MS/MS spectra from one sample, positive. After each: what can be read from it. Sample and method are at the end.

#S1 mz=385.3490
367.3385[1000] C27H43+ (loss of H2O),
385.3471[622] precursor,
255.2127[386] C19H27+,
368.3425[370],
370.3203[209],
175.1509[204],
256.2177[166],
109.1046[161],
173.1315[147] C13H17+,
199.1479[145] C15H19+,
302.1241[115],
187.1497[107] C14H19+,
133.1002[105] C10H13+,
203.1798[105] C15H23+,
145.1004[96] C11H13+,
159.1206[96],
369.3182[89] C26H41O+ (loss of CH4),
383.3404[89],
151.1457[86],
323.0923[86],
93.0700[83] C7H9+,
205.2068[83],
239.1865[83],
342.9805[83],
369.2133[83],
136.0748[80],
349.0241[80],
81.0761[78],
95.0794[78],
126.0382[78],
183.1790[78],
84.1143[75],
121.8981[75],
215.1894[75],
239.1545[75],
327.2618[75]
Annotation: Best ion formula, uncertain: C27H45O+. Class: Steroids and steroid derivatives. It comes off at 6.2 min.

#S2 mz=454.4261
436.4137[1000] C28H54NO2+ (loss of H2O),
454.4233[567] precursor,
270.3215[352],
184.1339[284] C10H18NO2+,
138.1317[208],
437.4128[133],
268.3025[87],
191.0439[66],
247.2421[62] C18H31+,
349.2405[62],
409.4262[62],
189.0516[60],
438.4358[60],
150.1360[57],
439.4318[57],
85.1081[55],
408.4387[55],
413.2308[55],
265.2784[53],
338.3481[53],
404.3813[53],
184.8936[50],
290.0488[50],
452.3337[50],
384.7266[48],
166.1285[46],
185.1374[46],
211.2224[46],
282.8241[46],
392.9167[46],
80.9483[43],
149.0962[43] C10H13O+,
351.7182[43],
367.1876[43],
218.9208[41],
269.3019[41]
Annotation: Ion formula C28H56NO3+; adduct and structure open. It comes off at 8.2 min.

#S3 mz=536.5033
262.2538[1000] C18H32N+,
518.4911[681] C34H64NO2+ (loss of H2O),
236.2413[497],
264.2716[392],
519.4962[376],
250.2608[254],
265.2722[190],
282.2801[144] C18H36NO+,
263.2578[120],
280.2656[114] C18H34NO+,
500.4743[114],
252.2677[109] C17H34N+,
520.5061[92],
283.2755[85],
266.2785[83],
422.8073[81],
399.2677[79],
500.3778[79],
455.3254[74],
501.4823[74],
190.0123[70],
282.2483[68],
372.1834[66],
398.1123[66],
226.9504[63],
254.2393[63],
450.2401[63],
121.1090[61],
368.9922[61],
285.8142[59],
504.4928[59],
518.4396[59],
224.2428[57],
304.1269[57],
444.3867[57],
263.2242[55]
Annotation: Cer 34:2;O2, C34H65NO3, [M+H]+; ceramide by its class-specific fragments. It comes off at 9.3 min.

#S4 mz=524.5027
264.2711[1000],
506.4923[752] C33H64NO2+ (loss of H2O),
522.6006[752],
507.4926[508],
282.2780[245] C18H36NO+,
265.2726[230],
488.4734[133],
508.4986[122],
283.2846[115],
265.2370[110],
121.1059[97],
190.8986[94],
338.1374[92],
476.4743[87],
270.3145[82] C18H40N+,
490.4843[71],
170.0362[69],
320.8561[69],
502.2464[69],
184.8885[66],
251.2589[66],
279.0762[61],
296.3300[61] C20H42N+,
185.8876[59],
268.3026[59],
504.3503[56],
280.2707[54],
489.4803[54],
101.0766[51],
252.2742[51],
286.8167[51],
454.8970[51],
484.2975[51],
187.0323[48],
221.0722[48],
250.8860[48]
Annotation: Fragments are those of a ceramide. Mass fits Cer 18:1;O2/15:0, C33H65NO3, as [M+H]+. Double-bond positions are not determined. It comes off at 9.4 min.

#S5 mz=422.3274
368.2944[1000] C25H38NO+ (loss of 3 H2O),
386.3060[696] C25H40NO2+ (loss of 2 H2O),
369.2953[486],
422.3292[227] precursor,
337.2507[222] C24H33O+ (loss of CH11NO3),
405.3256[199],
387.3157[162],
145.1044[119],
418.8565[108],
300.2150[105] C16H30NO4+,
401.0826[102],
112.0400[99] C5H6NO2+,
397.0554[99],
400.7614[97],
340.1319[91],
329.1908[88],
156.9091[85],
319.2460[85],
339.1359[85],
353.2453[85],
406.8511[85],
197.0677[82],
363.1752[82],
397.0852[82],
79.0590[80],
162.1117[80] C7H16NO3+,
195.0345[80],
368.2424[80],
394.7581[80],
110.9813[77],
156.1477[77],
381.0915[77],
143.1154[74],
151.0715[74],
175.0210[74],
371.2495[74]
Annotation: Ion formula C25H44NO4+; adduct and structure open. It comes off at 4.3 min.

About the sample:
Sample origin: Homo sapiens
Mass spectrometer: impact
Preparation in this study: Dry fecal swabs extracted with ethanol-water (9:1), internal standards sulfamethizole and sulfachloropyridazine; C18 reverse-phase UHPLC, Bruker Maxis Impact HD, ESI positive LC-MS/MS.
Clinical group: healthy
Method: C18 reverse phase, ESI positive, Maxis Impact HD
Material: feces
Time: day 2
Extract: ethanol-water (9:1)
Title: Malawi Legume Study
Accession: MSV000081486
